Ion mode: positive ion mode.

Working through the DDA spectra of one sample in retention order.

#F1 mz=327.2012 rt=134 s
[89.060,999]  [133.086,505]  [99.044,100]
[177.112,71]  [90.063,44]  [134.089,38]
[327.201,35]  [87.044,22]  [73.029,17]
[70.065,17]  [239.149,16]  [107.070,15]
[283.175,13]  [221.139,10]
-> Composition C14H31O8+; not identified further. Class: Organooxygen compounds. (p = 1.00).
Assigned peaks: m/z 327.201 C14H31O8+ precursor; m/z 177.112 C8H17O4+ (loss of C6H14O4); m/z 133.086 C6H13O3+ (loss of C8H18O5); m/z 99.044 C5H7O2+; m/z 89.060 C4H9O2+

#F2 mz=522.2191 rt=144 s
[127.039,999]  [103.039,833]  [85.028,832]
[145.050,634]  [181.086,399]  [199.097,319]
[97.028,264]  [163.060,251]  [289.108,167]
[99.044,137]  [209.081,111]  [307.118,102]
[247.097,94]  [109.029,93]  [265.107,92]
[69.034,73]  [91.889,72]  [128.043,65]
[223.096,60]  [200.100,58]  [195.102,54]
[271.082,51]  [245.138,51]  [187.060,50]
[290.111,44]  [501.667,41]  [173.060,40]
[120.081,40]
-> Likely formula C22H32O13 ([M+NH4]+, ion C22H36NO13+). (p = 0.98).
Assigned peaks: m/z 271.082 C12H15O7+; m/z 265.107 C14H17O5+; m/z 247.097 C14H15O4+; m/z 245.138 C12H21O5+; m/z 223.096 C12H15O4+; m/z 209.081 C11H13O4+; m/z 199.097 C10H15O4+; m/z 195.102 C11H15O3+; m/z 187.060 C8H11O5+; m/z 181.086 C10H13O3+; m/z 173.060 C11H9O2+; m/z 163.060 C6H11O5+; m/z 145.050 C6H9O4+; m/z 127.039 C6H7O3+; m/z 109.029 C6H5O2+; m/z 103.039 C4H7O3+; m/z 99.044 C5H7O2+; m/z 97.028 C5H5O2+; m/z 85.028 C4H5O2+; m/z 69.034 C4H5O+

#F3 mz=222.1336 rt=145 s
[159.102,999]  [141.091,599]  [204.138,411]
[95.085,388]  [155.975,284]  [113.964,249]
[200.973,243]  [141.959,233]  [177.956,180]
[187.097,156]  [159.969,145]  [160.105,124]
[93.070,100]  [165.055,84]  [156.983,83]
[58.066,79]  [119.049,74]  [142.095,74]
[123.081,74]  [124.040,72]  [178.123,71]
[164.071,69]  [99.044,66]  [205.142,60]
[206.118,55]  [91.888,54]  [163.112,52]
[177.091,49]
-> Likely formula C9H16O5 ([M+NH4]+, ion C9H20NO5+). (p = 0.92).
Assigned peaks: m/z 187.097 C9H15O4+ (loss of H2O + NH3); m/z 159.102 C8H15O3+ (loss of CH5NO2); m/z 141.091 C8H13O2+ (loss of CH7NO3); m/z 123.081 C8H11O+ (loss of CH9NO4); m/z 119.049 C8H7O+ (loss of CH13NO4); m/z 99.044 C5H7O2+ (loss of C4H13NO3); m/z 95.085 C7H11+ (loss of C2H9NO5); m/z 93.070 C7H9+ (loss of C2H11NO5)

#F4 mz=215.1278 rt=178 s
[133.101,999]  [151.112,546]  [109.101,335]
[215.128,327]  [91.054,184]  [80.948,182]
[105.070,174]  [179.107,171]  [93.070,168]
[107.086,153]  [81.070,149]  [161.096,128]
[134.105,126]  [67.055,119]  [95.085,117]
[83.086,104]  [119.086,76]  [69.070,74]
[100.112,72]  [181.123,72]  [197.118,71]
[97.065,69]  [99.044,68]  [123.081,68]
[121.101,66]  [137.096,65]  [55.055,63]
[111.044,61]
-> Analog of Dodecanedioic acid (O=C(O)CCCCCCCCCCC(=O)O); mass difference -16.0313, -CH4. 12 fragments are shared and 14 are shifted. That gives C11H18O4 ([M+H]+). The link is tentative.
Assigned peaks: m/z 215.128 C11H19O4+ precursor; m/z 197.118 C11H17O3+ (loss of H2O); m/z 179.107 C11H15O2+ (loss of 2 H2O); m/z 161.096 C11H13O+ (loss of 3 H2O); m/z 151.112 C10H15O+ (loss of CH2O2 + H2O); m/z 133.101 C10H13+ (loss of CH6O4); m/z 121.101 C9H13+ (loss of C2H6O4); m/z 119.086 C9H11+ (loss of C2H8O4); m/z 109.101 C8H13+ (loss of C3H6O4); m/z 107.086 C8H11+ (loss of C3H8O4); m/z 105.070 C8H9+ (loss of C3H10O4); m/z 99.044 C5H7O2+ (loss of C6H12O2); m/z 97.065 C6H9O+ (loss of C5H10O3); m/z 95.085 C7H11+ (loss of C4H8O4); m/z 93.070 C7H9+ (loss of C4H10O4); m/z 91.054 C7H7+ (loss of C4H12O4); m/z 83.086 C6H11+ (loss of C5H8O4); m/z 81.070 C6H9+ (loss of C5H10O4); m/z 69.070 C5H9+ (loss of C6H10O4); m/z 67.055 C5H7+ (loss of C6H12O4); m/z 55.055 C4H7+ (loss of C7H12O4)

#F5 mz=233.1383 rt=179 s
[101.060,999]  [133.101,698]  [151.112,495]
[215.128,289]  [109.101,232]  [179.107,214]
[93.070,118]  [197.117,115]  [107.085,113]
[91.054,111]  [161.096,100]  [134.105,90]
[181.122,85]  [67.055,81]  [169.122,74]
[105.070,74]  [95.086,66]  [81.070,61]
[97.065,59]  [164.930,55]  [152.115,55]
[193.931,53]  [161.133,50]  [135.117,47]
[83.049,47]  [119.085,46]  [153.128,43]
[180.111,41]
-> Likely formula C11H20O5 ([M+H]+, ion C11H21O5+). (p = 0.90).
Assigned peaks: m/z 215.128 C11H19O4+ (loss of H2O); m/z 197.117 C11H17O3+ (loss of 2 H2O); m/z 179.107 C11H15O2+ (loss of 3 H2O); m/z 169.122 C10H17O2+ (loss of CH2O2 + H2O); m/z 161.096 C11H13O+ (loss of H8O4); m/z 153.128 C10H17O+ (loss of CH4O4); m/z 151.112 C10H15O+ (loss of CH6O4); m/z 135.117 C10H15+ (loss of CH6O5); m/z 133.101 C10H13+ (loss of CH8O5); m/z 119.085 C9H11+ (loss of C2H10O5); m/z 109.101 C8H13+ (loss of C3H8O5); m/z 107.085 C8H11+ (loss of C3H10O5); m/z 105.070 C8H9+ (loss of C3H12O5); m/z 101.060 C5H9O2+ (loss of C6H12O3); m/z 97.065 C6H9O+ (loss of C5H12O4); m/z 95.086 C7H11+ (loss of C4H10O5); m/z 93.070 C7H9+ (loss of C4H12O5); m/z 91.054 C7H7+ (loss of C4H14O5); m/z 83.049 C5H7O+ (loss of C6H14O4); m/z 81.070 C6H9+ (loss of C5H12O5); m/z 67.055 C5H7+ (loss of C6H14O5)
Structure candidates for C11H20O5 [M+H]+, most likely first: 3-hydroxyundecanedioic acid, O=C(O)CCCCCCCC(O)CC(=O)O, p=22%; none of these, p=78%

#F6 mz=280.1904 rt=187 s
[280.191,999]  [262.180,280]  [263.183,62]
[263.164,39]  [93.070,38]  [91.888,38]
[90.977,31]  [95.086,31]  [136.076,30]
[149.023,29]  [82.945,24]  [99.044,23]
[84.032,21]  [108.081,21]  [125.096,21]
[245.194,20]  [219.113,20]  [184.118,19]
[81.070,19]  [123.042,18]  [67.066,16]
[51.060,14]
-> Composition C16H26NO3+; not identified further. (p = 0.97).
Assigned peaks: m/z 280.191 C16H26NO3+ precursor; m/z 263.164 C16H23O3+ (loss of NH3); m/z 262.180 C16H24NO2+ (loss of H2O); m/z 149.023 C8H5O3+ (loss of C8H21N); m/z 136.076 C8H10NO+ (loss of C8H16O2); m/z 125.096 C8H13O+ (loss of C8H13NO2); m/z 108.081 C7H10N+ (loss of C9H16O3); m/z 99.044 C5H7O2+ (loss of C11H19NO); m/z 95.086 C7H11+ (loss of C9H15NO3); m/z 93.070 C7H9+ (loss of C9H17NO3); m/z 81.070 C6H9+ (loss of C10H17NO3)
Structure candidates for C16H25NO3 [M+H]+, most likely first: CC1CC2(O)C(O)C(=O)C3CCCN4CCCC2C34C1, p=6%; sauroine, CC1CC(O)C2(O)CC(=O)C3CCCN4CCCC2C134, p=5%; CC1CC23C4CCCN2CCCC3C(O)(CC4=O)C1O, p=5%; CC1CC2CC(=O)C3CCC[N+]4([O-])CCCC2(O)C34C1, p=4%; none of these, p=80%

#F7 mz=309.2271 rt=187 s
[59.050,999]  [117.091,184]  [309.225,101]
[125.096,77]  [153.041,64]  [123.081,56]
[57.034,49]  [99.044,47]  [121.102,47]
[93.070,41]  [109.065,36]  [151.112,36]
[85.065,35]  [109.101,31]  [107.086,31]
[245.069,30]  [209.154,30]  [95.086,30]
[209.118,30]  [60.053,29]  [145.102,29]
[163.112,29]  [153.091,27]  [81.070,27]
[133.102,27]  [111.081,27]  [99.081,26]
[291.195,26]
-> [M+H]+ of C15H32O6. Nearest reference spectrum PPG (5), CC(O)COC(C)COC(C)COC(C)COC(C)CO; the fit is partial, so an isomer is as likely.
Assigned peaks: m/z 309.225 C15H33O6+ precursor; m/z 117.091 C6H13O2+ (loss of C9H20O4); m/z 99.081 C6H11O+; m/z 59.050 C3H7O+; m/z 57.034 C3H5O+

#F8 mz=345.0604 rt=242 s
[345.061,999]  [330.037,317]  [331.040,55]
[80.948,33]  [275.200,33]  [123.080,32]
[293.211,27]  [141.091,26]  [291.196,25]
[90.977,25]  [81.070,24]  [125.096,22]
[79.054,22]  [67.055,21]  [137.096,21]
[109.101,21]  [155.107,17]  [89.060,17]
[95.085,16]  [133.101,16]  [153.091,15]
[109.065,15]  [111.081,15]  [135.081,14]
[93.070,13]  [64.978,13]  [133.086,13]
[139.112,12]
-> Likely formula C17H12O8 ([M+H]+, ion C17H13O8+). (p = 0.91).
Assigned peaks: m/z 345.061 C17H13O8+ precursor; m/z 330.037 C16H10O8+•; m/z 79.054 C6H7+; m/z 67.055 C5H7+

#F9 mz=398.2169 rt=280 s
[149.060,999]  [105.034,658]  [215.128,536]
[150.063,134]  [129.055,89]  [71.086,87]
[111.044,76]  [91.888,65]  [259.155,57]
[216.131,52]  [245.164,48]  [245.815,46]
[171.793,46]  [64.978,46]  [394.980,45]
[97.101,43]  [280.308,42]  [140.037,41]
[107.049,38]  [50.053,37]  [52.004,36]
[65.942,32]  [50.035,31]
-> Likely formula C20H28O7 ([M+NH4]+, ion C20H32NO7+). (p = 0.97).
Assigned peaks: m/z 259.155 C13H23O5+ (loss of C7H9NO2); m/z 215.128 C11H19O4+ (loss of C9H13NO3); m/z 149.060 C9H9O2+; m/z 129.055 C6H9O3+; m/z 111.044 C6H7O2+; m/z 105.034 C7H5O+; m/z 97.101 C7H13+; m/z 71.086 C5H11+
Structure candidates for C20H28O7 [M+NH4]+, most likely first: O=C(O)CCCCCCCC(=O)OCCOCCOC(=O)c1ccccc1 (in silico), p=14%; none of these, p=86%

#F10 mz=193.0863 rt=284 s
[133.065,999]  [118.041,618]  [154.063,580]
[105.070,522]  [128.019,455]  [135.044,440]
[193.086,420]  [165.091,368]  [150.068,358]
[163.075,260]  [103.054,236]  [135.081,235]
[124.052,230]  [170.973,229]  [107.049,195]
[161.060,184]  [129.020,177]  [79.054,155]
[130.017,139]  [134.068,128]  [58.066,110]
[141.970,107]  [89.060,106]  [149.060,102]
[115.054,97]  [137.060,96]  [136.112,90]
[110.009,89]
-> Composition C11H13O3+; not identified further. Possibly formed in the source. (p = 0.99).
Assigned peaks: m/z 193.086 C11H13O3+ precursor; m/z 165.091 C10H13O2+ (loss of CO); m/z 163.075 C10H11O2+ (loss of CH2O); m/z 161.060 C10H9O2+ (loss of CH4O); m/z 154.063 C8H10O3+•; m/z 150.068 C9H10O2+•; m/z 149.060 C9H9O2+ (loss of C2H4O); m/z 137.060 C8H9O2+ (loss of C3H4O); m/z 135.081 C9H11O+ (loss of C2H2O2); m/z 135.044 C8H7O2+ (loss of C3H6O); m/z 133.065 C9H9O+ (loss of C2H4O2); m/z 124.052 C7H8O2+•; m/z 118.041 C8H6O+•; m/z 115.054 C9H7+ (loss of C2H6O3); m/z 107.049 C7H7O+ (loss of C4H6O2); m/z 105.070 C8H9+ (loss of C3H4O3); m/z 103.054 C8H7+ (loss of C3H6O3); m/z 79.054 C6H7+ (loss of C5H6O3)

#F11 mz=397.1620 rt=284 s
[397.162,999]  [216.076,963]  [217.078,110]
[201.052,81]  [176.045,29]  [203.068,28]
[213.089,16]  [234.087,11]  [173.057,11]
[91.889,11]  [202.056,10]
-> Putatively 4-[2-(2,6-dimethoxy-4-prop-2-enylphenoxy)-1-hydroxypropyl]-2-methoxyphenol (C21H26O6, [M+Na]+): O(C)c1cc(CC=C)cc(OC)c1OC(C)C(O)c1ccc(O)c(OC)c1.
Assigned peaks: m/z 397.162 C21H26NaO6+ precursor; m/z 216.076 C11H13NaO3+•; m/z 213.089 C12H14NaO2+ (loss of C9H12O4); m/z 203.068 C10H12NaO3+ (loss of C11H14O3); m/z 201.052 C10H10NaO3+ (loss of C11H16O3)

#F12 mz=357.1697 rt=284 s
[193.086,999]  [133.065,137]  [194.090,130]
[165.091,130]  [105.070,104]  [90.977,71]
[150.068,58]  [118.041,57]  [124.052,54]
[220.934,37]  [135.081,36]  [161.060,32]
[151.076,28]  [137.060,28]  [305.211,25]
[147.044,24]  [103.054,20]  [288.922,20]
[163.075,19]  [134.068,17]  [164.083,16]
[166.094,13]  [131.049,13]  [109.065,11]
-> Level 2: 4-[2-(2,6-dimethoxy-4-prop-2-enylphenoxy)-1-hydroxypropyl]-2-methoxyphenol | C21H26O6 | [M+H-H2O]+ | C(=C)Cc1cc(OC)c(OC(C)C(O)c2ccc(O)c(OC)c2)c(OC)c1.
Assigned peaks: m/z 193.086 C11H13O3+ (loss of C10H12O2); m/z 165.091 C10H13O2+ (loss of C11H12O3); m/z 163.075 C10H11O2+ (loss of C11H14O3); m/z 161.060 C10H9O2+ (loss of C11H16O3); m/z 151.076 C9H11O2+; m/z 147.044 C9H7O2+; m/z 137.060 C8H9O2+; m/z 135.081 C9H11O+; m/z 133.065 C9H9O+; m/z 105.070 C8H9+

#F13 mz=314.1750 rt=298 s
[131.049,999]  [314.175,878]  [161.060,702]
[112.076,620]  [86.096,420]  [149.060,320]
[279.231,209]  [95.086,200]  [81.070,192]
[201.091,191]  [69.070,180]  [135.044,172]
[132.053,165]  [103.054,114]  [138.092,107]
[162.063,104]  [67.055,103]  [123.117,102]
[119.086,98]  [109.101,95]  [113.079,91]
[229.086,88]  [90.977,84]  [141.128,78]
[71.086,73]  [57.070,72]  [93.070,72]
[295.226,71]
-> Composition C19H24NO3+; not identified further. (p = 1.00).
Assigned peaks: m/z 314.175 C19H24NO3+ precursor; m/z 229.086 C14H13O3+ (loss of C5H11N); m/z 201.091 C13H13O2+ (loss of C6H11NO); m/z 161.060 C10H9O2+ (loss of C9H15NO); m/z 149.060 C9H9O2+ (loss of C10H15NO); m/z 141.128 C9H17O+ (loss of C10H7NO2); m/z 138.092 C8H12NO+ (loss of C11H12O2); m/z 135.044 C8H7O2+ (loss of C11H17NO); m/z 131.049 C9H7O+ (loss of C10H17NO2); m/z 123.117 C9H15+ (loss of C10H9NO3); m/z 119.086 C9H11+ (loss of C10H13NO3); m/z 112.076 C6H10NO+; m/z 109.101 C8H13+; m/z 103.054 C8H7+; m/z 95.086 C7H11+; m/z 93.070 C7H9+; m/z 86.096 C5H12N+; m/z 81.070 C6H9+; m/z 71.086 C5H11+; m/z 69.070 C5H9+; m/z 67.055 C5H7+; m/z 57.070 C4H9+

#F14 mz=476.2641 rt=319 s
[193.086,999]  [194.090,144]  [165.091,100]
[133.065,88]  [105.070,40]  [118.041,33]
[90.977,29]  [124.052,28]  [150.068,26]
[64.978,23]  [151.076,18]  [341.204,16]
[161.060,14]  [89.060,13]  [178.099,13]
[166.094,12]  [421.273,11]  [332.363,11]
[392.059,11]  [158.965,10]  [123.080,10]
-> Likely formula C26H34O7 ([M+NH4]+, ion C26H38NO7+). (p = 0.99).
Assigned peaks: m/z 193.086 C11H13O3+; m/z 165.091 C10H13O2+; m/z 133.065 C9H9O+; m/z 105.070 C8H9+
Structure candidates for C26H34O7 [M+NH4]+, most likely first: C=CCc1cc(OC)c(OC(C)C(OC(=O)CCC)c2ccc(OC)c(OC)c2)c(OC)c1 (in silico), p=22%; none of these, p=78%

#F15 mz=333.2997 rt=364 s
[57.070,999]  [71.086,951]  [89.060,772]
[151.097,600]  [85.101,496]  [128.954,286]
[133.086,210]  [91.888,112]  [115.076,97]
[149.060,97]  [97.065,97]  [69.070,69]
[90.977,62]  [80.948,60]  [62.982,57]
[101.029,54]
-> Composition C19H41O4+; not identified further. (p = 1.00).
Assigned peaks: m/z 151.097 C6H15O4+ (loss of C13H26); m/z 115.076 C6H11O2+; m/z 97.065 C6H9O+; m/z 85.101 C6H13+; m/z 71.086 C5H11+; m/z 69.070 C5H9+; m/z 57.070 C4H9+
